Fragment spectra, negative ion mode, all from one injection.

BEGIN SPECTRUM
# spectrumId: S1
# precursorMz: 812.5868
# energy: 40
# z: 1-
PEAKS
mz 303.2336 intens 100.0 "C20H31O2-"
mz 752.5676 intens 64.2
mz 78.9593 intens 20.7 "O3P-"
mz 303.8088 intens 16.9
mz 466.3305 intens 9.3 "C23H49NO6P-"
mz 199.8250 intens 6.6
mz 283.8885 intens 6.5
mz 136.0742 intens 6.2
mz 324.1158 intens 5.9
mz 606.5118 intens 5.9 "C37H68NO5-"
mz 151.0272 intens 5.8
mz 317.7531 intens 5.8
mz 115.0122 intens 5.7
mz 232.8842 intens 5.6
mz 495.5454 intens 5.6
mz 103.1408 intens 5.4
mz 336.8519 intens 5.3
mz 192.1238 intens 5.3 "C8H18NO4-"
mz 212.9407 intens 4.8
END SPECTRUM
Ion formula C45H83NO9P-; adduct and structure open. Class: Glycerophospholipids. Estimated probability 0.96. Retention 10.2 min.

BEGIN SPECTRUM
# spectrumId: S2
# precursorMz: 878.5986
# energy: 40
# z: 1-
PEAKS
mz 329.2492 intens 100.0 "C22H33O2-"
mz 818.5742 intens 68.8 "C47H81NO8P- (C2H4O2 lost)"
mz 303.8073 intens 57.8
mz 281.2497 intens 56.7 "C18H33O2-"
mz 78.9592 intens 52.4 "O3P-"
mz 255.2338 intens 24.6 "C16H31O2-"
mz 784.9208 intens 17.4
mz 327.2313 intens 16.0 "C15H36O5P-"
mz 773.3620 intens 15.6
mz 182.0089 intens 15.5 "C7H4NO5-"
mz 88.9098 intens 14.7
mz 377.2429 intens 14.7
END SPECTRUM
Level 3: PC 18:1_22:5 | C48H84NO8P | [M+HCOO]-. Chain lengths come from the fragments; sn-positions and double-bond positions are open. Retention 10.2 min.

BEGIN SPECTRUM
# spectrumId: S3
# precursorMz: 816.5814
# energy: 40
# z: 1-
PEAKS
mz 279.2336 intens 100.0 "C18H31O2-"
mz 756.5620 intens 47.4
mz 269.2496 intens 42.8 "C17H33O2-"
mz 78.9593 intens 41.9 "O3P-"
mz 303.7942 intens 30.2
mz 168.9492 intens 25.4
mz 748.5332 intens 18.9 "C43H75NO7P- (CH8O3 lost)"
mz 106.9124 intens 18.9
mz 526.1669 intens 18.8
mz 382.7715 intens 12.7
mz 303.8118 intens 12.5
mz 737.6988 intens 11.7
mz 78.9569 intens 11.1
mz 608.8835 intens 10.6
mz 144.1896 intens 10.5
mz 59.0138 intens 10.3 "C2H3O2-"
mz 84.0717 intens 10.3
mz 273.1373 intens 9.7
mz 587.1355 intens 9.5
mz 152.9961 intens 9.5 "C3H6O5P-"
END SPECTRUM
Head-group and chain ions give phosphatidylcholine: PC 17:0_18:2, C43H82NO8P, [M+HCOO]-. Retention 10.2 min.

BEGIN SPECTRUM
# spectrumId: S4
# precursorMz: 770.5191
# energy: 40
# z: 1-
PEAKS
mz 327.2338 intens 100.0 "C22H31O2-"
mz 283.2437 intens 34.8 "C21H31-"
mz 78.9592 intens 34.6 "O3P-"
mz 770.5197 intens 25.6 "C45H73NO7P- (precursor)"
mz 460.2842 intens 20.2 "C23H43NO6P-"
mz 140.0124 intens 10.5 "C2H7NO4P-"
mz 196.0388 intens 5.4 "C5H11NO5P-"
mz 59.0139 intens 5.2 "C2H3O2-"
mz 442.2736 intens 5.2 "C23H41NO5P-"
END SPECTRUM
Ion formula C45H73NO7P-; adduct and structure open. Class: Glycerophospholipids. Estimated probability 1.00. Retention 10.2 min.

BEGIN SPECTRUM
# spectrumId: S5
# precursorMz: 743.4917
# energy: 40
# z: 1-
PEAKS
mz 279.2336 intens 100.0 "C18H31O2-"
mz 253.2177 intens 67.9 "C16H29O2-"
mz 743.4907 intens 45.0 "C40H72O10P- (precursor)"
mz 78.9592 intens 28.3 "O3P-"
mz 152.9965 intens 17.8 "C3H6O5P-"
mz 303.8030 intens 11.8
mz 96.9698 intens 3.9
mz 553.4925 intens 3.7
END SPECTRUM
Fragments are those of a phosphatidylglycerol (or its isomer BMP). Mass fits PG 16:1_18:2, C40H73O10P, as [M-H]-. Chain lengths come from the fragments; sn-positions and double-bond positions are open. Retention 10.3 min.

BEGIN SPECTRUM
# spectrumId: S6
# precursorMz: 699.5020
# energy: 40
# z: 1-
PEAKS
mz 279.2336 intens 100.0 "C18H31O2-"
mz 255.2335 intens 53.0 "C16H31O2-"
mz 78.9593 intens 11.0 "O3P-"
mz 699.5021 intens 7.1 "C39H72O8P- (precursor)"
mz 125.0013 intens 5.6 "C2H6O4P-"
mz 437.2681 intens 3.4
mz 181.0277 intens 3.4
END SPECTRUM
C39H72O8P-; most likely C39H73O8P as [M-H]-. No structure assigned. Estimated probability 0.99. Retention 10.3 min.
Chance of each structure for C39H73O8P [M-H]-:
- CCCCCC=CCC=CCCCCCCCC(=O)OCC(COP(=O)(O)OCC)OC(=O)CCCCCCCCCCCCCCC, p=0.30
- 1-palmitoyl-2-linoleoyl-glycero-3-phosphoethanol, CCCCCC=CCC=CCCCCCCCC(=O)OC(COC(=O)CCCCCCCCCCCCCCC)COP(=O)(O)OCC, p=0.29
- CCCCC=CCC=CCCCCCCCC(=O)OC(COC(=O)CCCCCCCCCCCCCCCC)COP(=O)(O)OCC, p=0.06
- CCCCCC=CCC=CCCCCCCCC(=O)OC(COC(=O)C(C)CCCCCCCCCCCCC)COP(=O)(O)OCC, p=0.05
- something else, p=0.30

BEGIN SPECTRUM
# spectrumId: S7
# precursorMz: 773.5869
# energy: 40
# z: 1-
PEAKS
mz 78.9592 intens 100.0 "O3P-"
mz 713.5651 intens 42.8 "C40H78N2O6P- (C2H4O2 lost)"
mz 327.2335 intens 28.9 "C22H31O2-"
mz 281.2496 intens 24.1 "C18H33O2-"
mz 168.0437 intens 22.9 "C4H11NO4P-"
mz 283.2426 intens 8.4 "C21H31-"
mz 328.2372 intens 5.7
mz 279.2338 intens 5.3 "C18H31O2-"
mz 303.7909 intens 4.6
mz 282.2527 intens 4.4
mz 329.2414 intens 4.1
mz 705.5010 intens 3.6
mz 125.0016 intens 3.2
END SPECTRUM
C42H82N2O8P-; most likely C41H81N2O6P as [M+HCOO]-. No structure assigned. Estimated probability 0.94. Retention 10.3 min.

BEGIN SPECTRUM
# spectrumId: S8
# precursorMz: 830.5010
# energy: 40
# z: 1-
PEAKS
mz 255.2336 intens 100.0 "C16H31O2-"
mz 327.2333 intens 95.8 "C22H31O2-"
mz 78.9592 intens 88.4 "O3P-"
mz 762.5117 intens 49.6
mz 303.8038 intens 46.2
mz 152.9963 intens 40.1
mz 283.2435 intens 25.2 "C21H31-"
mz 140.0123 intens 21.2
mz 303.2346 intens 18.7 "C20H31O2-"
mz 452.2798 intens 15.7
mz 501.3091 intens 15.7
mz 279.2339 intens 14.8 "C18H31O2-"
mz 141.1552 intens 12.2
mz 212.0052 intens 11.8
mz 367.1441 intens 11.5 "C20H25NaO3P-"
mz 473.3499 intens 11.4 "C26H49O7-"
mz 72.1032 intens 11.2
mz 316.0703 intens 11.1
mz 220.8516 intens 10.5
mz 58.9621 intens 9.6
END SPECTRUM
Lipid PE 38:6 (C43H74NO8P, [M-H+HCOONa]-); chains and positions are not fixed. This ion alone may not settle the call. Estimated probability 0.91. Retention 10.4 min.

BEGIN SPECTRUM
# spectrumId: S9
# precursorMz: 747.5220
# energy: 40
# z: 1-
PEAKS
mz 281.2491 intens 100.0 "C18H33O2-"
mz 747.5223 intens 43.1 "C40H76O10P- (precursor)"
mz 255.2334 intens 41.5 "C16H31O2-"
mz 78.9592 intens 29.5 "O3P-"
mz 152.9963 intens 18.1 "C3H6O5P-"
mz 171.0072 intens 3.7
mz 391.2260 intens 3.6
END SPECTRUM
phosphatidylglycerol (or its isomer BMP); PG 16:0_18:1; C40H77O10P; [M-H]-. Retention 10.4 min.

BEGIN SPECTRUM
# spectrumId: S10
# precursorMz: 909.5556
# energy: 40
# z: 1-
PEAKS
mz 909.5558 intens 100.0 "C49H82O13P- (precursor)"
mz 78.9592 intens 53.9 "O3P-"
mz 283.2646 intens 38.3 "C18H35O2-"
mz 241.0123 intens 27.7 "C6H10O8P-"
mz 152.9964 intens 12.6 "C3H6O5P-"
mz 96.9698 intens 12.5 "H2O4P-"
mz 419.2579 intens 8.5
mz 327.2338 intens 8.5 "C22H31O2-"
mz 581.3113 intens 6.5 "C27H50O11P-"
mz 223.0019 intens 5.5 "C6H8O7P-"
mz 101.0635 intens 4.1
mz 283.2443 intens 3.7 "C21H31-"
mz 303.7980 intens 3.1
mz 259.0231 intens 2.1
END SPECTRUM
Level 3: PI 18:0_22:6 | C49H83O13P | [M-H]-. Double-bond positions are not determined. Retention 10.4 min.

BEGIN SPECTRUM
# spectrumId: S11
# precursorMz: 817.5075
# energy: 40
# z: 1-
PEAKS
mz 327.2337 intens 100.0 "C22H31O2-"
mz 279.2335 intens 86.9 "C18H31O2-"
mz 817.5079 intens 84.9 "C46H74O10P- (precursor)"
mz 78.9592 intens 38.8 "O3P-"
mz 283.2435 intens 32.3 "C21H31-"
mz 152.9964 intens 30.9 "C3H6O5P-"
mz 507.2742 intens 10.1
mz 171.0073 intens 8.9 "C3H8O6P-"
mz 59.0139 intens 7.3 "C2H3O2-"
mz 303.7910 intens 4.1
mz 96.9699 intens 3.8
mz 229.1964 intens 3.8
mz 749.5325 intens 3.6
END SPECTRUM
phosphatidylglycerol (or its isomer BMP); PG 18:2_22:6; C46H75O10P; [M-H]-. Retention 10.4 min.

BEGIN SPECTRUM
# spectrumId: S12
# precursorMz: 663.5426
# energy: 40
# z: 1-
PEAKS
mz 331.2650 intens 100.0 "C22H35O2-"
END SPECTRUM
Ion formula C44H71O4-; adduct and structure open. Estimated probability 0.98. Retention 10.4 min.

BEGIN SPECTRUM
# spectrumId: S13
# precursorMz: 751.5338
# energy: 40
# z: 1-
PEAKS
mz 303.2336 intens 100.0 "C20H31O2-"
mz 283.2649 intens 58.8 "C18H35O2-"
mz 751.5336 intens 18.1 "C43H76O8P- (precursor)"
mz 78.9592 intens 17.5 "O3P-"
mz 465.2999 intens 7.1 "C23H46O7P-"
mz 125.0011 intens 6.1 "C2H6O4P-"
mz 259.2439 intens 5.0 "C19H31-"
mz 181.0277 intens 4.8 "C5H10O5P-"
mz 59.0139 intens 3.5
mz 304.2372 intens 3.1
END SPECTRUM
C43H76O8P-; most likely C43H77O8P as [M-H]-. No structure assigned. Estimated probability 1.00. Retention 10.4 min.
Chance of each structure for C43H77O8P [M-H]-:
- CCCCCC=CCC=CCC=CCC=CCCCC(=O)OC(COC(=O)CCCCCCCCCCCCCCCCC)COP(=O)(O)OCC, p=0.46
- CCCCCC=CCC=CCC=CCCCCCCCCC(=O)OC(COC(=O)CCCCCCCC=CCCCCCC)COP(=O)(O)OCC, p=0.14
- CCC=CCC=CCC=CCC=CCCCCC(=O)OC(COC(=O)CCCCCCCCCCCCCCCCCCC)COP(=O)(O)OCC, p=0.06
- CCC=CCC=CCC=CCC=CCCCCCCC(=O)OC(COC(=O)CCCCCCCCCCCCCCCCCC)COP(=O)(O)OC, p=0.04
- something else, p=0.30

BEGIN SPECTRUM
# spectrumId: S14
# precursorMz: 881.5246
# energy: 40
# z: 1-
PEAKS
mz 881.5253 intens 100.0 "C47H78O13P- (precursor)"
mz 78.9592 intens 56.9 "O3P-"
mz 279.2334 intens 41.5 "C18H31O2-"
mz 241.0123 intens 24.2 "C6H10O8P-"
mz 152.9962 intens 21.1 "C3H6O5P-"
mz 303.2339 intens 18.0 "C20H31O2-"
mz 96.9698 intens 15.7 "H2O4P-"
mz 415.2256 intens 9.6 "C21H36O6P-"
mz 577.2809 intens 7.9 "C27H46O11P-"
mz 303.7943 intens 7.8
mz 223.0020 intens 7.0 "C6H8O7P-"
mz 315.0500 intens 3.9 "C9H16O10P-"
mz 97.9491 intens 3.7
mz 202.1248 intens 3.5
mz 653.1578 intens 3.0
mz 297.0385 intens 2.7 "C9H14O9P-"
mz 528.8322 intens 2.7
mz 419.2486 intens 2.6
mz 503.1699 intens 2.4 "C22H32O11P-"
mz 259.0219 intens 2.4 "C6H12O9P-"
mz 128.0079 intens 2.4
mz 126.1277 intens 2.2
mz 373.2552 intens 2.1
mz 469.8481 intens 2.1
mz 180.1667 intens 2.1
mz 99.9738 intens 2.0
END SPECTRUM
Level 3: PI 18:2_20:4 | C47H79O13P | [M-H]-. Chain lengths come from the fragments; sn-positions and double-bond positions are open. Retention 10.4 min.

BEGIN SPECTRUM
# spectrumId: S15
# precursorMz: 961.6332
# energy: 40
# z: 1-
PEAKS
mz 480.3103 intens 100.0 "C23H47NO7P-"
mz 283.2646 intens 87.7 "C18H35O2-"
mz 78.9592 intens 15.5 "O3P-"
mz 196.0382 intens 9.2 "C5H11NO5P-"
mz 303.8048 intens 4.8
mz 140.0123 intens 4.4 "C2H7NO4P-"
END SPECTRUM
Ion formula C46H95N2O14P2-; adduct and structure open. Estimated probability 0.91. Retention 10.4 min.

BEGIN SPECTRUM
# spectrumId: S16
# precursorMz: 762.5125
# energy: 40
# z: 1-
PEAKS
mz 327.2336 intens 100.0 "C22H31O2-"
mz 255.2334 intens 64.6 "C16H31O2-"
mz 762.5139 intens 27.7 "C43H73NO8P- (precursor)"
mz 283.2436 intens 26.4 "C21H31-"
mz 78.9592 intens 25.9 "O3P-"
mz 452.2791 intens 15.3 "C21H43NO7P-"
mz 140.0124 intens 7.3 "C2H7NO4P-"
mz 59.0140 intens 4.6 "C2H3O2-"
mz 196.0389 intens 4.6 "C5H11NO5P-"
mz 229.1967 intens 4.3 "C17H25-"
mz 303.7931 intens 3.5
END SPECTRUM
Level 3: PE 16:0_22:6 | C43H74NO8P | [M-H]-. Double-bond positions are not determined. Retention 10.4 min.

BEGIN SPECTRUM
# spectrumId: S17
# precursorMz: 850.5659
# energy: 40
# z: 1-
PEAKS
mz 327.2336 intens 100.0 "C22H31O2-"
mz 790.5449 intens 74.9
mz 255.2333 intens 66.7 "C16H31O2-"
mz 283.2436 intens 22.2 "C21H31-"
mz 78.9592 intens 16.3 "O3P-"
mz 480.3107 intens 11.3
mz 168.0437 intens 5.5 "C4H11NO4P-"
mz 303.8000 intens 5.5
mz 59.0139 intens 3.6
mz 224.0701 intens 3.1
mz 229.1965 intens 3.0
END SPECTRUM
PC 16:0_22:6, C46H80NO8P, [M+HCOO]-; phosphatidylcholine by its class-specific fragments. Double-bond positions are not determined. Retention 10.6 min.

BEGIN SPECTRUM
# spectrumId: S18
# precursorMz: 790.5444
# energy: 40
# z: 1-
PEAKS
mz 327.2336 intens 100.0 "C22H31O2-"
mz 255.2333 intens 88.3 "C16H31O2-"
mz 283.2436 intens 34.6 "C21H31-"
mz 78.9592 intens 27.1 "O3P-"
mz 790.5455 intens 19.4 "C45H77NO8P- (precursor)"
mz 480.3108 intens 11.9
mz 168.0435 intens 7.0 "C4H11NO4P-"
mz 224.0694 intens 5.3 "C7H15NO5P-"
mz 59.0139 intens 5.0 "C2H3O2-"
mz 303.8051 intens 4.3
mz 229.1967 intens 4.0
END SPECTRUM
Ion formula C45H77NO8P-; adduct and structure open. Class: Glycerophospholipids. Estimated probability 1.00. Co-elutes with S17, which gives this ion as a fragment: possibly formed in the source. Retention 10.6 min.

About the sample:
Organism or sample type: Homo sapiens
Acquired on: Thermo Q Exactive HF-X Orbitrap
Material: monocytes (cultured cells)
Method: reversed phase C18, negative mode
Treatment: untreated control
Sample metadata: sample source: Cultured cells; chromatography: Reversed phase; ACQUITY UPLC BEH C18 (100 x 2.1mm,1.7um)
Dataset: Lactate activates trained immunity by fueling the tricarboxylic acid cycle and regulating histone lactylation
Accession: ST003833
